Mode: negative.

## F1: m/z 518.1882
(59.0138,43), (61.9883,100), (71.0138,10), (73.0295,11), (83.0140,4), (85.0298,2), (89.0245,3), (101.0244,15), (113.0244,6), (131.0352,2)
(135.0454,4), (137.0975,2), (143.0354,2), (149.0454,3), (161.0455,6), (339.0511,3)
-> Ion formula probably C22H32NO13-. Estimated probability 0.83. Energy setting: 27.5.
Peak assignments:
m/z 59.0138 C2H3O2-
m/z 71.0138 C3H3O2-
m/z 73.0295 C3H5O2-
m/z 101.0244 C4H5O3-
m/z 113.0244 C5H5O3-
m/z 161.0455 C6H9O5-

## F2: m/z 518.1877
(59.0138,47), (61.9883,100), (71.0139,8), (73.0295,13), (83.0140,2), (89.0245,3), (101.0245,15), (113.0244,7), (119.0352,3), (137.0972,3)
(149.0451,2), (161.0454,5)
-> Ion formula probably C22H32NO13-. Estimated probability 0.83. Energy setting: 27.5.
Peak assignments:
m/z 59.0138 C2H3O2-
m/z 71.0139 C3H3O2-
m/z 73.0295 C3H5O2-
m/z 101.0245 C4H5O3-
m/z 113.0244 C5H5O3-
m/z 161.0454 C6H9O5-

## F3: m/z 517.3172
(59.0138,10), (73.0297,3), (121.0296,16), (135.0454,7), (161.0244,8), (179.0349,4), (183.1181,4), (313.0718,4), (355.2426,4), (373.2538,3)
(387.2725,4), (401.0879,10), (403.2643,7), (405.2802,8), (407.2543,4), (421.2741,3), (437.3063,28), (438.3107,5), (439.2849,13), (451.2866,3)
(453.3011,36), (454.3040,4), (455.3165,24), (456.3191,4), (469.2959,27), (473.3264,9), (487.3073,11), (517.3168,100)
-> The ion is C30H45O7-. Estimated probability 1.00. Energy setting: 27.5.
Peak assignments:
m/z 59.0138 C2H3O2-
m/z 73.0297 C3H5O2-
m/z 121.0296 C7H5O2-
m/z 135.0454 C8H7O2-
m/z 161.0244 C9H5O3-
m/z 179.0349 C9H7O4-
m/z 183.1181 C14H15-
m/z 373.2538 C27H33O-
m/z 403.2643 C28H35O2-
m/z 405.2802 C28H37O2-
m/z 437.3063 C29H41O3-
m/z 451.2866 C29H39O4-
m/z 453.3011 C29H41O4-
m/z 455.3165 C29H43O4-
m/z 469.2959 C29H41O5-
m/z 487.3073 C29H43O6-
m/z 517.3168 C30H45O7- precursor

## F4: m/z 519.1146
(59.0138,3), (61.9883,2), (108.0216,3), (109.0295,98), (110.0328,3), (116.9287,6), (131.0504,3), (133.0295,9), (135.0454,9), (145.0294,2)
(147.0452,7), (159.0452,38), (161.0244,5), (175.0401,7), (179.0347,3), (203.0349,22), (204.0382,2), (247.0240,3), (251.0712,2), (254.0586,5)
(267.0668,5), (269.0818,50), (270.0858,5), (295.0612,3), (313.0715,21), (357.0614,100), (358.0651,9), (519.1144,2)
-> Ion C24H23O13-, likely [M-H]- of C24H24O13; structure open. Estimated probability 1.00. Energy setting: 27.5.
Peak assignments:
m/z 109.0295 C6H5O2-
m/z 133.0295 C8H5O2-
m/z 135.0454 C8H7O2-
m/z 147.0452 C9H7O2-
m/z 159.0452 C10H7O2-
m/z 161.0244 C9H5O3-
m/z 175.0401 C10H7O3-
m/z 203.0349 C11H7O4-
m/z 267.0668 C16H11O4-
m/z 269.0818 C16H13O4-
m/z 313.0715 C17H13O6-
m/z 357.0614 C18H13O8-
m/z 519.1144 C24H23O13- precursor

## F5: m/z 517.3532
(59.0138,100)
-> The ion is C31H49O6-. Estimated probability 0.97. Energy setting: 27.5.
Peak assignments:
m/z 59.0138 C2H3O2-

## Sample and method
Species named by the depositors: Perilla frutescens
Acquired on: Q Exactive
Title: Reference metabolome of Perilla frutescens, several tissues, redundant spectra removed
